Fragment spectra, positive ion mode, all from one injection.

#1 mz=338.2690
s (over 20%) at m/z 338.2704 [precursor],240.1962 [C14H26NO2+ loss of C6H10O],194.1899 [C13H24N+ loss of C7H12O3],69.0705 [C5H9+].
m (5 to 20%) at m/z 292.2640 [C19H34NO+ loss of CH2O2],320.2586 [C20H34NO2+ loss of H2O],125.1204,124.1126 [C8H14N+],86.0970 [C5H12N+],81.0704 [C6H9+],97.1017 [C7H13+],294.2430 [C18H32NO2+ loss of C2H4O],239.1889,218.7602,55.0550 [C4H7+],109.1017 [C8H13+],95.0861 [C7H11+],93.0705 [C7H9+],105.0701 [C8H9+],96.0811 [C6H10N+],123.1170 [C9H15+],83.0862 [C6H11+],87.0810 [C5H11O+],163.1485 [C12H19+ loss of C8H17NO3],57.0341 [C3H5O+],224.1644 [C13H22NO2+ loss of C7H14O],107.0865 [C8H11+],147.1169 [C11H15+ loss of C9H21NO3].
Which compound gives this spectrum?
The ion is C20H36NO3+. Elutes at 285 s.

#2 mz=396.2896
s (over 20%) at m/z 396.2899 [precursor].
m (5 to 20%) at m/z 248.2370 [C17H30N+ loss of C9H8O2],378.2790 [C26H36NO+ loss of H2O].
w (up to 5%) at m/z 107.0492 [C7H7O+],303.3266,103.0546 [C8H7+],373.2290,131.0491 [C9H7O+],350.2849 [C25H36N+ loss of CH2O2],282.2227 [C20H28N+ loss of C6H10O2],355.2193,198.1127,117.9103.
What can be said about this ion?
The ion is C26H38NO2+. Elutes at 288 s.

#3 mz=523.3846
s (over 20%) at m/z 57.0342 [C3H5O+],59.0498 [C3H7O+].
m (5 to 20%) at m/z 99.0808 [C6H11O+],157.1224 [C9H17O2+],115.0756 [C6H11O2+],81.0705 [C6H9+].
w (up to 5%) at m/z 217.1776,117.0914,97.0650,53.0029,69.0706,101.0968,95.0857,57.0706.
What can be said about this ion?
The ion is C27H55O9+. Class: Organooxygen compounds. Elutes at 288 s.

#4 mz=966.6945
s (over 20%) at m/z 89.0602 [C4H9O2+],177.1117 [C8H17O4+].
m (5 to 20%) at m/z 303.3302,133.0861 [C6H13O3+],87.0447 [C4H7O2+],117.0909 [C6H13O2+],746.4442.
w (up to 5%) at m/z 846.1385,154.1416.
Which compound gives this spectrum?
C47H100NO18+; most likely C47H96O18 as [M+NH4]+. No structure assigned. Elutes at 291 s.
Chance of each structure for C47H96O18 [M+NH4]+: CCCCCCCCCCCCCOCCOCCOCCOCCOCCOCCOCCOCCOCCOCCOCCOCCOCCOCCOCCOCCOCCO: 0.30 | CC(C)CCCCCCCCCCOCCOCCOCCOCCOCCOCCOCCOCCOCCOCCOCCOCCOCCOCCOCCOCCOCCO: 0.11 | other: 0.59

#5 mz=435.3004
s (over 20%) at m/z 435.3008 [precursor].
m (5 to 20%) at m/z 287.2487 [C19H31N2+ loss of C9H8O2],309.1592,206.0642,131.0493 [C9H7O+],103.0546 [C8H7+],189.1387 [C12H17N2+].
w (up to 5%) at m/z 107.0493 [C7H7O+],243.1854 [C16H23N2+ loss of C12H16O2],257.2020 [C17H25N2+ loss of C11H14O2],161.1075 [C10H13N2+],271.2164,219.0934,303.3318,337.1921 [C21H25N2O2+ loss of C7H14],389.2944,200.0465,270.7354,98.1052.
Identity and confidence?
The ion is C28H39N2O2+. Elutes at 291 s.

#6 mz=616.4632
s (over 20%) at m/z 89.0602 [C4H9O2+],85.1017 [C6H13+],133.0860 [C6H13O3+],71.0862 [C5H11+],57.0706 [C4H9+].
m (5 to 20%) at m/z 177.1119 [C8H17O4+],73.0653 [C4H9O+],83.0861 [C6H11+],87.0445 [C4H7O2+],117.0912 [C6H13O2+],59.0498 [C3H7O+],99.1171 [C7H15+],303.3203.
w (up to 5%) at m/z 141.1632,131.0702,303.3562,55.0548,158.2037,97.1012,443.7972.
Which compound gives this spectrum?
C30H66NO11+; most likely C30H62O11 as [M+NH4]+. No structure assigned. Class: Organooxygen compounds. Elutes at 291 s.
Chance of each structure for C30H62O11 [M+NH4]+: CCCCCCCCCCOCCOCCOCCOCCOCCOCCOCCOCCOCCOCCO: 0.46 | other: 0.54

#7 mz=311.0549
s (over 20%) at m/z 311.0548 [precursor],296.0314.
m (5 to 20%) at m/z 283.0600 [C16H11O5+ loss of CO].
w (up to 5%) at m/z 181.0649 [C13H9O+ loss of C4H2O5],303.3278,252.0422 [C15H8O4+•],241.0056,136.0755,91.0546.
What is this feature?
C17H11O6+; most likely C17H10O6 as [M+H]+. No structure assigned. Elutes at 292 s.
Chance of each structure for C17H10O6 [M+H]+: COc1cccc2c1c(O)c1c3c(cc4c(c32)OCO4)C(=O)O1: 0.10 | other: 0.90

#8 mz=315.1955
s (over 20%) at m/z 187.1118 [C13H15O+ loss of C7H12O2],315.1949 [precursor].
m (5 to 20%) at m/z 133.0649,199.1117 [C14H15O+ loss of C6H12O2],227.1434 [C16H19O+ loss of C4H8O2],269.1902 [C19H25O+ loss of CH2O2],147.0803 [C10H11O+ loss of C10H16O2].
w (up to 5%) at m/z 213.1268,145.0644 [C10H9O+ loss of C10H18O2],131.0852 [C10H11+ loss of C10H16O3],171.0817 [C12H11O+ loss of C8H16O2],189.1387,157.0652,180.1750,173.0971 [C12H13O+ loss of C8H14O2],209.1321 [C16H17+ loss of C4H10O3],81.0701,107.0861,161.1066,138.8932,88.9345.
Best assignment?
Putatively 1,4a-dimethyl-9-oxo-7-propan-2-yl-3,4,10,10a-tetrahydro-2H-phenanthrene-1-carboxylic acid (C20H26O3, [M+H]+): CC(C)c1ccc2c(c1)C(=O)CC1C(C)(C(=O)O)CCCC21C Stereochemistry is not determined. Belongs to Prenol lipids. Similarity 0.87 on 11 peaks. Elutes at 298 s.

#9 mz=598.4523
s (over 20%) at m/z 57.0342 [C3H5O+],59.0498 [C3H7O+].
m (5 to 20%) at m/z 157.1223 [C9H17O2+],99.0808 [C6H11O+],115.0756 [C6H11O2+],81.0704 [C6H9+].
w (up to 5%) at m/z 117.0912 [C6H13O2+],101.0965,97.0651,69.0704,217.0723,53.0030.
Identity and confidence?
C30H64NO10+; most likely C30H60O10 as [M+NH4]+. No structure assigned. Class: Organooxygen compounds. Elutes at 299 s.
Chance of each structure for C30H60O10 [M+NH4]+: C=CCOCC(C)OCC(C)OCC(C)OCC(C)OCC(C)OCC(C)OCC(C)OCC(C)OCC(C)O (in silico): 0.18 | C=CCOC(C)COC(C)COC(C)COC(C)COC(C)COC(C)COC(C)COC(C)COC(C)CO (in silico): 0.05 | other: 0.77

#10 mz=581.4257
s (over 20%) at m/z 57.0342 [C3H5O+],59.0498 [C3H7O+].
m (5 to 20%) at m/z 99.0809 [C6H11O+],157.1223 [C9H17O2+],115.0756 [C6H11O2+],81.0705 [C6H9+].
w (up to 5%) at m/z 117.0912 [C6H13O2+],97.0652,101.0965,53.0029,69.0704,79.0547.
Which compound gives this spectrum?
The ion is C30H61O10+. Class: Organooxygen compounds. Elutes at 299 s.

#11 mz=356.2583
s (over 20%) at m/z 356.2587 [precursor],191.1795 [C14H23+ loss of C9H11NO2],207.1981,164.1435 [C11H18N+ loss of C12H16O2],107.0858 [C8H11+],135.1169 [C10H15+],121.1015 [C9H13+],93.0704 [C7H9+],150.1277 [C10H16N+],178.1593 [C12H20N+ loss of C11H14O2].
m (5 to 20%) at m/z 149.1328 [C11H17+],310.2522,192.1752 [C13H22N+ loss of C10H12O2],120.0810 [C8H10N+],165.1515,137.1199,79.0548 [C6H7+],136.1119 [C9H14N+],91.0543 [C7H7+],105.0701 [C8H9+],95.0859 [C7H11+],57.0705 [C4H9+],324.1601,206.1903 [C14H24N+ loss of C9H10O2],81.0702 [C6H9+],166.0866 [C9H12NO2+ loss of C14H22],300.1227,236.1643 [C14H22NO2+ loss of C9H12].
What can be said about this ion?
The ion is C23H34NO2+. Elutes at 300 s.

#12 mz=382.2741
s (over 20%) at m/z 382.2740 [precursor].
m (5 to 20%) at m/z 204.1747 [C14H22N+ loss of C11H14O2],310.1801 [C20H24NO2+ loss of C5H12],131.0491 [C9H7O+],69.0705 [C5H9+],55.0549 [C4H7+],324.1961 [C21H26NO2+ loss of C4H10],217.1948 [C16H25+ loss of C9H11NO2],103.0545 [C8H7+],190.1589 [C13H20N+ loss of C12H16O2],107.0495 [C7H7O+].
w (up to 5%) at m/z 233.2136 [C16H27N+•],352.2266,284.1637,132.0807 [C9H10N+],133.1013 [C10H13+],107.0860 [C8H11+],147.1170 [C11H15+],121.1014 [C9H13+],160.1117 [C11H14N+],149.0601 [C9H9O2+],97.1016 [C7H13+],286.1802 [C18H24NO2+ loss of C7H12],175.1481 [C13H19+],232.2060 [C16H26N+ loss of C9H10O2],135.1170 [C10H15+],218.2180,91.0547 [C7H7+].
Best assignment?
The ion is C25H36NO2+. Elutes at 304 s.

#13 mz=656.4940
s (over 20%) at m/z 57.0342 [C3H5O+],59.0498 [C3H7O+],157.1223 [C9H17O2+],99.0808 [C6H11O+].
m (5 to 20%) at m/z 115.0756 [C6H11O2+],117.0911 [C6H13O2+],81.0704 [C6H9+].
w (up to 5%) at m/z 101.0964,97.0652,53.0030,69.0706,175.1336.
Which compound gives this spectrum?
C33H70NO11+; most likely C33H66O11 as [M+NH4]+. No structure assigned. Elutes at 307 s.
Chance of each structure for C33H66O11 [M+NH4]+: C=CCOCC(C)OCC(C)OCC(C)OCC(C)OCC(C)OCC(C)OCC(C)OCC(C)OCC(C)OCC(C)O (in silico): 0.10 | C=CCOC(C)COC(C)COC(C)COC(C)COC(C)COC(C)COC(C)COC(C)COC(C)COC(C)CO (in silico): 0.08 | CCC(C)(C)C(=O)OCC(C)OCC(C)OCC(C)OCC(C)OCC(C)OCC(C)OCC(C)OCC(C)OCC(C)O: 0.03 | C=CCOCCCOCCCOCCCOCCCOCCCOCCCOCCCOCCCOCCCOCC(C)O: 0.03 | other: 0.76

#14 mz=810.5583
s (over 20%) at m/z 89.0602 [C4H9O2+],133.0862 [C6H13O3+],71.0860 [C5H11+],87.0446 [C4H7O2+],291.2323 [C19H31O2+].
m (5 to 20%) at m/z 247.2064 [C17H27O+],121.0650 [C8H9O+],85.1015 [C6H13+],57.0706 [C4H9+],303.3339,147.0806 [C10H11O+],74.0970,177.1118 [C8H17O4+],175.0965 [C8H15O4+],131.0703 [C6H11O3+],117.0911 [C6H13O2+],135.0803 [C9H11O+].
w (up to 5%) at m/z 149.0953,165.0903,119.0860 [C9H11+],163.1118 [C11H15O+].
Annotation?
C41H80NO14+; most likely C41H76O14 as [M+NH4]+. No structure assigned. Elutes at 310 s.
Chance of each structure for C41H76O14 [M+NH4]+: CCCCCCCCCc1ccc(OCCOCCOCCOCCOCCOCCOCCOCCOCCOCCOCCOCCOCCO)cc1: 0.46 | CCCCCCC(C)(C)c1ccc(OCCOCCOCCOCCOCCOCCOCCOCCOCCOCCOCCOCCOCCO)cc1: 0.07 | CCC(C)CCC(CC)c1ccc(OCCOCCOCCOCCOCCOCCOCCOCCOCCOCCOCCOCCOCCO)cc1: 0.05 | CCCCCC(C)(CC)c1ccc(OCCOCCOCCOCCOCCOCCOCCOCCOCCOCCOCCOCCOCCO)cc1: 0.04 | other: 0.38

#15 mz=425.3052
s (over 20%) at m/z 69.0705 [C5H9+],407.2943,83.0861 [C6H11+].
m (5 to 20%) at m/z 265.1589 [C19H21O+ loss of C9H20O2],425.3067 [precursor],57.0706 [C4H9+],201.1273 [C14H17O+],281.1537 [C19H21O2+ loss of C9H20O],199.1119 [C14H15O+],283.1683,217.1226 [C14H17O2+],255.1386 [C17H19O2+ loss of C11H22O],125.1329 [C9H17+],227.1429 [C16H19O+ loss of C12H22O2],95.0859 [C7H11+],389.2829,183.1174 [C14H15+],55.0550 [C4H7+],215.1434 [C15H19O+],173.0964 [C12H13O+],107.0861 [C8H11+],263.1432,81.0707 [C6H9+],213.1271 [C15H17O+].
w (up to 5%) at m/z 299.1645 [C19H23O3+ loss of C9H18],237.1270,303.3239,135.1174.
Best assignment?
The ion is C28H41O3+. Elutes at 311 s.

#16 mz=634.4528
s (over 20%) at m/z 89.0602 [C4H9O2+],71.0862 [C5H11+],133.0860 [C6H13O3+],247.2056 [C17H27O+],85.1017 [C6H13+],291.2314.
m (5 to 20%) at m/z 121.0650 [C8H9O+],57.0706 [C4H9+],87.0445 [C4H7O2+],165.0910 [C10H13O2+],177.1125 [C8H17O4+],147.0804 [C10H11O+],74.0970.
w (up to 5%) at m/z 135.0805 [C9H11O+],149.0960 [C10H13O+],303.3387,163.1116,131.0710,107.0704,73.0655,93.0704,69.0706,91.0546,119.0854,177.1279,193.1222,121.1009,482.9608.
What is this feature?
The ion is C33H64NO10+. Elutes at 312 s.

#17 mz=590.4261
s (over 20%) at m/z 89.0602,133.0860,71.0861 [C5H11+],121.0650 [C8H9O+],85.1017 [C6H13+],291.2315,57.0706 [C4H9+].
m (5 to 20%) at m/z 247.2056 [C17H27O+],165.0910 [C10H13O2+],87.0444 [C4H7O2+],177.1128,147.0811 [C10H11O+],303.3281,209.1173 [C12H17O3+].
w (up to 5%) at m/z 135.0804 [C9H11O+],93.0704,149.0963,91.0547,107.0705,273.2224,119.0863,234.8792,163.1129,120.9575,127.0388.
Identity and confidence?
C31H60NO9+; most likely C31H56O9 as [M+NH4]+. No structure assigned. Class: Phenol ethers. Elutes at 313 s.
Chance of each structure for C31H56O9 [M+NH4]+: CCCCCCCCCc1ccc(OCCOCCOCCOCCOCCOCCOCCOCCO)cc1: 0.42 | CCCCCCC(C)(C)c1ccc(OCCOCCOCCOCCOCCOCCOCCOCCO)cc1: 0.07 | CCC(C)CCC(CC)c1ccc(OCCOCCOCCOCCOCCOCCOCCOCCO)cc1: 0.03 | other: 0.48

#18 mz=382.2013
s (over 20%) at m/z 382.2011 [precursor],228.1018 [C14H14NO2+ loss of C9H14O2],294.1487 [C19H20NO2+ loss of C4H8O2],340.1548 [C20H22NO4+ loss of C3H6],282.0764 [C16H12NO4+ loss of C7H16].
m (5 to 20%) at m/z 336.1962 [C22H26NO2+ loss of CH2O2],364.2641,236.1640,303.3317,310.1795,367.1778 [C22H25NO4+•],282.2430,226.0869 [C14H12NO2+ loss of C9H16O2],308.1863,252.1026 [C16H14NO2+ loss of C7H14O2],240.1018 [C15H14NO2+ loss of C8H14O2],200.1438 [C14H18N+ loss of C9H10O4],238.0866 [C15H12NO2+ loss of C8H16O2],69.0706 [C5H9+],325.1315 [C19H19NO4+•],284.0907,213.0786 [C13H11NO2+•],280.1328,225.0785 [C14H11NO2+•],322.2190,266.1176 [C17H16NO2+ loss of C6H12O2],279.1253 [C18H17NO2+•].
w (up to 5%) at m/z 256.0960.
Annotation?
The ion is C23H28NO4+. Elutes at 318 s.

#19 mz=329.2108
s (over 20%) at m/z 187.1117 [C13H15O+ loss of C8H14O2].
m (5 to 20%) at m/z 213.1276 [C15H17O+ loss of C6H12O2],269.1897,227.1434 [C16H19O+ loss of C5H10O2],171.0807 [C12H11O+ loss of C9H18O2],199.1110.
w (up to 5%) at m/z 133.1015 [C10H13+ loss of C11H16O3],303.3474,157.0647,303.3059,105.0704,145.0648,209.1327,227.1797,251.1781,150.1283,173.0956,69.0704,179.1657,93.0708,51.0616.
Which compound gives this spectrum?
C21H29O3+; most likely C21H28O3 as [M+H]+. No structure assigned. Class: Prenol lipids. Elutes at 319 s.
Chance of each structure for C21H28O3 [M+H]+: methyl 7-oxodehydroabietate, COC(=O)C1(C)CCCC2(C)c3ccc(C(C)C)cc3C(=O)CC12: 0.49 | COC(=O)C1(C)CCCC2(C)c3cc(O)c(C(C)C)cc3C=CC12: 0.14 | C=C(C)c1cc(O)cc2c1CCC1C(C)(C(=O)OC)CCCC21C: 0.06 | other: 0.31

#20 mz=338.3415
s (over 20%) at m/z 69.0705 [C5H9+],83.0860 [C6H11+],97.1016 [C7H13+],57.0705 [C4H9+],338.3396 [precursor],95.0860 [C7H11+],81.0704 [C6H9+],71.0861 [C5H11+],109.1014 [C8H13+],135.1169 [C10H15+],111.1171 [C8H15+],55.0549 [C4H7+],121.1014 [C9H13+],85.1017 [C6H13+],114.0915 [C6H12NO+],321.3137,107.0859 [C8H11+],97.0651 [C6H9O+],100.0763 [C5H10NO+],240.1954,111.0806 [C7H11O+],149.1325 [C11H17+ loss of C11H27NO],67.0550 [C5H7+],303.3029.
m (5 to 20%) at m/z 219.0824,93.0701 [C7H9+],128.1069 [C7H14NO+],125.0959 [C8H13O+].
What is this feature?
[M+H]+ of FA 22:1 amide, C22H43NO; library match, given at the level the spectrum supports. Belongs to fatty acid amide. Elutes at 322 s.

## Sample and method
Organism or sample type: Staphylococcus
MS platform: Q Exactive HF
Preparation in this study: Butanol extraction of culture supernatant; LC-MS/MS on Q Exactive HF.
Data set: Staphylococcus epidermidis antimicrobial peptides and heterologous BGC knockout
